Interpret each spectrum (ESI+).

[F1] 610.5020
67.054	621	C5H7+
69.070	321	C5H9+
79.054	196	C6H7+
81.070	999	C6H9+
83.085	256	C6H11+
93.070	462	C7H9+
95.085	901	C7H11+
97.101	198	C7H13+
105.070	200	C8H9+
107.085	450	C8H11+
109.101	738	C8H13+
119.085	225	C9H11+
121.101	591
123.117	357	C9H15+
131.085	221	C10H11+
133.101	320	C10H13+
135.117	519	C10H15+
137.132	159	C10H17+
145.101	259	C11H13+
147.116	333	C11H15+
149.132	320	C11H17+
159.116	243	C12H15+
161.132	276	C12H17+
163.148	210	C12H19+
173.117	354	C9H17O3+
173.132	232	C13H17+
184.169	202	C11H22NO+
187.148	175	C14H19+
243.210	264	C18H27+
259.205	165	C18H27O+
261.221	839	C18H29O+
279.231	652	C18H31O2+
466.435	158
539.445	383	C36H59O3+ (H9NO3 lost)
557.454	750	C36H61O4+ (2 H2O + NH3 lost)
558.458	180
Composition C36H68NO6+; not identified further. Confidence 0.94. Eluted at 565 s.

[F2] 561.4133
55.054	172	C4H7+
57.034	87	C3H5O+
67.054	708	C5H7+
69.070	272	C5H9+
79.054	637	C6H7+
81.070	815	C6H9+
83.049	106	C5H7O+
83.085	245	C6H11+
91.054	397	C7H7+
93.070	760	C7H9+
95.049	139	C6H7O+
95.085	688	C7H11+
97.065	87	C6H9O+
97.101	145	C7H13+
105.070	385	C8H9+
107.085	310	C8H11+
109.101	297	C8H13+
119.085	270	C9H11+
121.101	185
123.080	108	C8H11O+
123.116	154	C9H15+
129.070	157	C10H9+
133.101	214	C10H13+
135.117	137	C10H15+
143.085	90	C11H11+
145.101	150	C11H13+
147.116	624	C11H15+
161.132	247	C12H17+
171.116	421	C13H15+
189.127	180	C13H17O+
207.138	369	C13H19O2+
263.237	109	C18H31O+
281.174	751	C16H25O4+
337.273	398	C21H37O3+
543.403	999	C34H55O5+ (H2O lost)
544.407	226
Composition C34H57O6+; not identified further. Confidence 0.98. Eluted at 552 s.

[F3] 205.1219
69.033	10	C4H5O+
81.070	12	C6H9+
93.070	13	C7H9+
95.085	12	C7H11+
107.085	20	C8H11+ (C5H6O2 lost)
109.101	17	C8H13+ (C5H4O2 lost)
113.964	9
116.052	11
121.101	23
123.117	19	C9H15+ (C4H2O2 lost)
125.060	8	C7H9O2+ (C6H8 lost)
131.085	10	C10H11+ (C3H6O2 lost)
135.080	31	C9H11O+ (C4H6O lost)
135.117	27	C10H15+ (C3H2O2 lost)
145.065	9	C10H9O+ (C3H8O lost)
145.101	10	C11H13+ (C2H4O2 lost)
149.096	78	C10H13O+ (C3H4O lost)
149.132	45	C11H17+ (C2O2 lost)
159.080	10	C11H11O+ (C2H6O lost)
159.116	41	C12H15+ (CH2O2 lost)
161.096	27	C11H13O+ (C2H4O lost)
163.075	15	C10H11O2+ (C3H6 lost)
163.111	23	C11H15O+ (C2H2O lost)
164.034	16
165.090	8	C10H13O2+ (C3H4 lost)
172.088	14	C12H12O+•
176.083	8
177.054	8
177.091	18	C11H13O2+ (C2H4 lost)
177.127	67	C12H17O+ (CO lost)
187.075	13
187.111	82	C13H15O+ (H2O lost)
188.034	94
190.098	117	C12H14O2+•
191.101	9
205.122	999	C13H17O2+ precursor
Composition C13H17O2+; not identified further. Confidence 0.97. Eluted at 547 s.
Structure candidates for C13H16O2 [M+H]+, most likely first: 0.26 2,5,7,8-tetramethyl-2H-chromen-6-ol, Cc1c(C)c2c(c(C)c1O)C=CC(C)O2; 0.74 something else

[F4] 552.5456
57.070	12
71.085	10
72.081	29
81.070	11
85.101	16
95.085	16
112.112	19
113.096	42	C7H13O+
169.170	11
170.154	999	C10H20NO+
171.157	45
184.169	48	C11H22NO+
241.227	18
366.372	75	C24H48NO+
423.431	10
440.456	12
534.535	23
535.520	25
552.546	883	C34H70N3O2+ precursor
Likely formula C34H69N3O2 ([M+H]+, ion C34H70N3O2+). Likely class: Fatty Acyls. Confidence 0.81. Eluted at 547 s.
Structure candidates for C34H69N3O2 [M+H]+, most likely first: 0.12 CCCCCCCCCCCCCCCCCCCC(=O)NCCCCNCCCNC(=O)CCCCCC (in silico); 0.88 something else

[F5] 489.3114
57.070	116	C4H9+
147.116	13
265.062	421	C13H14O4P+
266.065	28
321.124	662	C17H22O4P+
322.127	67
377.186	999	C21H30O4P+
378.190	114
392.065	31
433.249	313	C25H38O4P+ (C4H8 lost)
434.252	45
448.128	18
489.309	76	C29H46O4P+ precursor
Likely formula C29H45O4P ([M+H]+, ion C29H46O4P+). Confidence 0.96. Eluted at 566 s.
Structure candidates for C29H45O4P [M+H]+, most likely first: 0.30 bis(2,4-ditert-butylphenyl) methyl phosphate, COP(=O)(Oc1ccc(C(C)(C)C)cc1C(C)(C)C)Oc1ccc(C(C)(C)C)cc1C(C)(C)C; 0.08 Cc1cc(C(C)(C)C)c(OP(=O)(O)Oc2ccc(C(C)(C)C)cc2C(C)(C)C)c(C(C)(C)C)c1 (in silico); 0.62 something else

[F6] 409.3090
55.054	49	C4H7+
57.070	159	C4H9+
67.054	40
69.070	999	C5H9+
81.070	100	C6H9+
83.085	257	C6H11+
93.070	49	C7H9+
95.085	80	C7H11+
97.101	33
107.085	103	C8H11+
109.101	89	C8H13+
121.101	41
123.117	71	C9H15+
125.132	55	C9H17+
133.101	143	C10H13+
135.116	32
137.059	66	C8H9O2+
147.116	51	C11H15+
149.132	42	C11H17+
161.096	42	C11H13O+
171.080	30
173.096	31
189.091	423	C12H13O2+
190.094	35
191.106	34
203.106	77	C13H15O2+
217.122	54	C14H17O2+
229.122	48	C15H17O2+
243.138	40	C16H19O2+
267.173	49	C19H23O+
283.169	106	C19H23O2+
284.175	32
285.184	265	C19H25O2+
286.188	32
339.231	83	C23H31O2+ (C5H10 lost)
409.309	540	C28H41O2+ precursor
Likely formula C28H40O2 ([M+H]+, ion C28H41O2+). Likely class: Steroids and steroid derivatives. Confidence 0.82. Eluted at 542 s.
Structure candidates for C28H40O2 [M+H]+, most likely first: 0.14 ganodesterone, CC(C)C(C)C=CC(C)C1CCC2C3=CC(=O)C4=CC(=O)CCC4(C)C3CCC21C; 0.10 CC(C)C(C)C=CC(C)C1CCC2C3=C(CCC21C)C1(C)CCC(=O)CC1=CC3=O (in silico); 0.76 something else

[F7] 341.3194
55.054	122	C4H7+
57.070	170	C4H9+
67.054	174	C5H7+
69.070	308	C5H9+
81.070	807	C6H9+
83.085	276	C6H11+
93.070	196	C7H9+
95.085	999	C7H11+
97.101	280	C7H13+
105.070	121	C8H9+
107.085	457	C8H11+
109.101	694	C8H13+
111.117	113	C8H15+
119.085	140	C9H11+
121.101	471
123.117	638	C9H15+
133.101	168	C10H13+
135.117	479	C10H15+
137.132	287	C10H17+
147.117	280	C11H15+
149.132	465	C11H17+
161.132	237	C12H17+
163.148	464	C12H19+
165.091	192
175.148	195	C13H19+
177.163	281	C13H21+
189.163	226	C14H21+
191.179	266	C14H23+
203.179	293	C15H23+
205.122	138
205.195	112	C15H25+
217.195	332	C16H25+
231.210	251	C17H27+
271.242	101	C20H31+ (C5H10 lost)
323.322	95
341.321	830	C25H41+ precursor
Composition C25H41+; not identified further. Confidence 1.00. Eluted at 555 s.

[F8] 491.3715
55.054	87	C4H7+
59.049	35
67.054	885	C5H7+
69.070	128	C5H9+
71.049	37
79.054	92	C6H7+
81.070	478	C6H9+
83.085	126	C6H11+
85.065	37
91.054	92	C7H7+
93.070	163	C7H9+
95.085	393	C7H11+
97.101	54	C7H13+
105.070	55	C8H9+
107.085	107	C8H11+
109.101	999	C8H13+
110.104	42
111.080	46	C7H11O+
119.085	115	C9H11+
121.101	101
123.117	94	C9H15+
133.101	70	C10H13+
135.117	63	C10H15+
137.096	49	C9H13O+
137.132	40	C10H17+
147.116	49	C11H15+
149.132	35
155.106	60	C9H15O2+
161.132	44	C12H17+
173.117	226	C9H17O3+
175.148	39
213.148	42	C12H21O3+
263.236	49	C18H31O+
399.324	47	C27H43O2+ (C3H8O3 lost)
473.362	47	C30H49O4+ (H2O lost)
491.372	707	C30H51O5+ precursor
Composition C30H51O5+; not identified further. Confidence 0.98. Eluted at 554 s.

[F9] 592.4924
55.054	86	C4H7+
57.070	210	C4H9+
67.054	572	C5H7+
69.070	217	C5H9+
71.085	144	C5H11+
79.054	117	C6H7+
81.070	999	C6H9+
83.085	218	C6H11+
85.101	99	C6H13+
93.070	216	C7H9+
95.085	978	C7H11+
97.101	133	C7H13+
105.070	90	C8H9+
107.085	236	C8H11+
109.101	632	C8H13+
119.085	108	C9H11+
121.101	252
123.117	426	C9H15+
133.101	134	C10H13+
135.117	220	C10H15+
137.132	196	C10H17+
147.117	140	C11H15+
149.096	96	C10H13O+
149.132	130	C11H17+
159.116	86	C12H15+
161.132	85	C12H17+
163.148	82	C12H19+
173.132	112	C13H17+
187.148	89	C14H19+
243.210	85	C18H27+
261.221	219	C18H29O+
277.215	82	C18H29O2+
279.231	585	C18H31O2+
313.273	235	C19H37O3+
315.192	364
335.255	128
Likely formula C36H62O5 ([M+NH4]+, ion C36H66NO5+). Confidence 0.88. Eluted at 558 s.

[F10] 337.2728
55.054	159	C4H7+
57.034	133	C3H5O+
57.070	76	C4H9+
67.054	402	C5H7+
69.070	310	C5H9+
79.054	78	C6H7+
81.070	532	C6H9+
83.085	269	C6H11+
93.070	141	C7H9+
95.085	472	C7H11+
97.065	64	C6H9O+
97.101	152	C7H13+
105.070	71	C8H9+
107.085	128	C8H11+
109.101	264	C8H13+
119.085	73	C9H11+
121.101	135
123.117	145	C9H15+
133.101	115	C10H13+
135.117	92	C10H15+
137.132	65	C10H17+
147.116	68	C11H15+
149.132	58	C11H17+
161.133	72	C12H17+
229.959	112
230.962	77
231.954	359
235.985	61
240.967	59
240.992	118
256.263	137
263.236	77	C18H31O+ (C3H6O2 lost)
297.053	96
314.071	90
315.064	152
337.272	999	C21H37O3+ precursor
Composition C21H37O3+; not identified further. Confidence 1.00. Eluted at 549 s.

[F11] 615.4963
55.054	116	C4H7+
67.054	374	C5H7+
69.070	200	C5H9+
79.054	126	C6H7+
81.070	515	C6H9+
83.085	174	C6H11+
91.054	79	C7H7+
93.070	241	C7H9+
95.085	498	C7H11+
97.101	123	C7H13+
105.070	124	C8H9+
107.085	195	C8H11+
109.101	298	C8H13+
119.085	160	C9H11+
121.101	237
123.117	150	C9H15+
131.085	114	C10H11+
133.101	171	C10H13+
135.117	197	C10H15+
137.132	78	C10H17+
145.101	117	C11H13+
147.117	148	C11H15+
149.132	146	C11H17+
159.117	92	C12H15+
161.132	134	C12H17+
163.148	96	C12H19+
173.132	96	C13H17+
175.148	98	C13H19+
261.221	134	C18H29O+
335.221	173	C20H31O4+
335.260	137
337.237	84	C20H33O4+
337.276	138
523.450	76	C36H59O2+ (C3H8O3 lost)
597.488	102	C39H65O4+ (H2O lost)
615.500	999	C39H67O5+ precursor
Composition C39H67O5+; not identified further. Confidence 0.99. Eluted at 551 s.

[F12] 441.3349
67.054	36
69.070	157	C5H9+
81.070	476	C6H9+
93.070	68	C7H9+
95.085	197	C7H11+
105.070	41	C8H9+
107.085	84	C8H11+
109.101	125	C8H13+
119.085	46	C9H11+
121.101	85
123.117	69	C9H15+
133.101	30
135.080	60	C9H11O+
135.116	73	C10H15+
137.132	50	C10H17+
139.075	54	C8H11O2+
145.101	37
147.116	47	C11H15+
149.132	55	C11H17+
159.116	31
161.132	29
163.075	110	C10H11O2+
165.091	999	C10H13O2+
166.094	62
181.086	86	C10H13O3+
191.107	32
196.097	50
201.163	120	C15H21+
203.106	37
203.179	32
205.122	165	C13H17O2+
219.137	39
231.137	50	C15H19O2+
400.247	49
423.324	73	C29H43O2+ (H2O lost)
441.335	89	C29H45O3+ precursor
Likely formula C29H44O3 ([M+H]+, ion C29H45O3+). Confidence 0.80. Eluted at 567 s.
Structure candidates for C29H44O3 [M+H]+, most likely first: 0.41 Vatiquinone, CC(C)=CCCC(C)=CCCC(C)=CCCC(C)(O)CCC1=C(C)C(=O)C(C)=C(C)C1=O; 0.13 13'-hydroxy-alpha-tocotrienol, CC(=CCCC(C)=CCCC(C)=CCCC1(C)CCc2c(C)c(O)c(C)c(C)c2O1)CO; 0.06 CC(C)=CCCC(C)=CCCC(C)=CCCC1(C)CCc2c(CO)c(O)c(C)c(C)c2O1; 0.40 something else

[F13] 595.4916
55.054	84	C4H7+
57.070	107	C4H9+
67.054	613	C5H7+
69.070	203	C5H9+
71.085	108	C5H11+
81.070	999	C6H9+
83.085	251	C6H11+
93.070	98	C7H9+
95.085	895	C7H11+
97.101	236	C7H13+
107.085	103	C8H11+
109.101	625	C8H13+
111.117	119	C8H15+
119.085	83	C9H11+
121.101	140
123.117	468	C9H15+
133.101	106	C10H13+
135.117	108	C10H15+
137.132	213	C10H17+
141.127	68	C9H17O+
147.116	115	C11H15+
149.132	92	C11H17+
151.111	61	C10H15O+
151.148	61	C11H19+
155.143	63	C10H19O+
161.132	108	C12H17+
163.148	80	C12H19+
165.127	67	C11H17O+
173.132	75	C13H17+
179.143	66	C12H19O+
245.226	130	C18H29+
261.221	73	C18H29O+
263.236	152	C18H31O+
279.231	478	C18H31O2+
281.247	169	C18H33O2+
299.257	338	C18H35O3+
Ion formula probably C36H67O6+. Confidence 0.81. Eluted at 551 s.

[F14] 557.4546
55.054	87	C4H7+
67.054	663	C5H7+
69.070	152	C5H9+
79.054	66	C6H7+
81.070	999	C6H9+
83.085	130	C6H11+
91.054	59	C7H7+
93.070	125	C7H9+
95.085	897	C7H11+
97.101	94	C7H13+
105.070	83	C8H9+
107.085	135	C8H11+
109.101	631	C8H13+
119.085	112	C9H11+
121.101	164
123.117	450	C9H15+
131.085	73	C10H11+
133.101	118	C10H13+
135.117	138	C10H15+
137.132	197	C10H17+
145.101	76	C11H13+
147.116	122	C11H15+
149.132	89	C11H17+
151.148	43	C11H19+
159.116	71	C12H15+
161.132	101	C12H17+
163.148	57	C12H19+
173.132	105	C13H17+
175.148	43	C13H19+
187.148	76	C14H19+
209.153	45	C13H21O2+
223.169	49	C14H23O2+
243.210	44	C18H27+
261.221	58	C18H29O+
279.231	401	C18H31O2+
557.455	407	C36H61O4+ precursor
Composition C36H61O4+; not identified further. Confidence 1.00. Eluted at 557 s.

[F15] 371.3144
55.054	61	C4H7+
57.070	172	C4H9+ from *CCCC
71.085	225	C5H11+
83.049	54	C5H7O+
101.060	456	C5H9O2+
102.063	17
111.044	599	C6H7O2+
112.047	23
129.054	999	C6H9O3+
130.058	40
147.065	544	C6H11O4+
148.068	24
241.179	17	C14H25O3+ from *C(=O)CCCCC(=O)OCC(CC)CCCC
259.190	13	C14H27O4+ from *OC(=O)CCCCC(=O)OCC(CC)CCCC
Putatively Di(2-ethylhexyl) adipate (C22H42O4, [M+H]+): CCCCC(CC)COC(=O)CCCCC(=O)OCC(CC)CCCC. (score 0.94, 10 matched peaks). Eluted at 557 s.

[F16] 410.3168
57.070	42	C4H9+
69.070	222	C5H9+
81.070	349	C6H9+
83.085	55	C6H11+
93.070	104	C7H9+
95.085	241	C7H11+
105.070	47	C8H9+
107.085	138	C8H11+
109.101	233	C8H13+
119.085	46	C9H11+
121.101	156
123.117	122	C9H15+
133.101	53	C10H13+
135.117	160	C10H15+
147.117	75	C11H15+
149.132	91	C11H17+
150.067	290	C9H10O2+•
151.075	999	C9H11O2+
152.081	85
161.132	56	C12H17+
163.075	71	C10H11O2+
163.148	58	C12H19+
165.091	45	C10H13O2+
177.091	57	C11H13O2+
177.163	53	C13H21+
189.091	335	C12H13O2+
190.097	62
191.106	470	C12H15O2+
191.179	42	C14H23+
192.110	48
203.106	117	C13H15O2+
203.179	47	C15H23+
206.130	135	C13H18O2+•
218.129	67
274.192	43
410.316	472	C28H42O2+ precursor
Level 4: C28H42O2+. Eluted at 563 s.

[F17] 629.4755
55.054	198	C4H7+
67.054	413	C5H7+
69.070	307	C5H9+
71.085	169	C5H11+
81.070	817	C6H9+
83.085	264	C6H11+
93.070	345	C7H9+
95.049	193	C6H7O+
95.085	779	C7H11+
97.101	214	C7H13+
99.080	169	C6H11O+
105.070	280	C8H9+
107.085	513	C8H11+
109.101	999	C8H13+
119.085	492	C9H11+
121.101	539
123.044	678	C7H7O2+
133.101	422	C10H13+
135.117	399	C10H15+
141.054	237	C7H9O3+
145.101	310	C11H13+
147.117	477	C11H15+
187.148	195	C14H19+
189.163	531	C14H21+
191.179	260	C14H23+
221.117	255	C13H17O3+
275.200	244	C18H27O2+
311.200	241	C21H27O2+
313.216	199	C21H29O2+
329.210	923	C21H29O3+
331.226	251	C21H31O3+
347.221	291	C21H31O4+
349.236	351	C21H33O4+
351.251	172
611.466	339	C39H63O5+ (H2O lost)
629.479	909	C39H65O6+ precursor
Ion formula probably C39H65O6+. This ion alone may not settle the call. Confidence 0.69. Eluted at 563 s.

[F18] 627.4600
67.054	296	C5H7+
69.070	256	C5H9+
81.070	917	C6H9+
83.085	193	C6H11+
93.070	299	C7H9+
95.049	179	C6H7O+
95.085	888	C7H11+
97.101	181	C7H13+
105.070	179	C8H9+
107.085	531	C8H11+
109.101	776	C8H13+
119.085	519	C9H11+
121.101	533
123.044	985	C7H7O2+
123.117	219	C9H15+
133.101	315	C10H13+
135.117	443	C10H15+
141.054	196	C7H9O3+
145.101	169	C11H13+
147.117	242	C11H15+
149.132	184	C11H17+
185.096	245	C13H13O+
189.163	319	C14H21+
191.179	313	C14H23+
203.106	270	C13H15O2+
221.116	357	C13H17O3+
225.127	160	C16H17O+
295.204	261	C21H27O+
313.215	376	C21H29O2+
331.226	532	C21H31O3+
349.236	764	C21H33O4+
469.403	306	C32H53O2+
591.439	412	C39H59O4+ (2 H2O lost)
609.449	999	C39H61O5+ (H2O lost)
610.453	200
627.461	671	C39H63O6+ precursor
Ion formula probably C39H63O6+. Confidence 0.79. Eluted at 548 s.

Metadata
Organism: Alternaria
Instrument: Q Exactive
Study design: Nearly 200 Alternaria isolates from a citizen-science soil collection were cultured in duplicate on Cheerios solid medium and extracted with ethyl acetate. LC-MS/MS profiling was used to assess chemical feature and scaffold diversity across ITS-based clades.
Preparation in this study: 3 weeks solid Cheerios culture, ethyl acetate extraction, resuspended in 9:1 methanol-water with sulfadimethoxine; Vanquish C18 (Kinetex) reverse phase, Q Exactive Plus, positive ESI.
Time: 3 weeks
Method: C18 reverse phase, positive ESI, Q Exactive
Extract: ethyl acetate
Material: fungal culture extract
Study: Chemical and Genetic Fungal Diversity
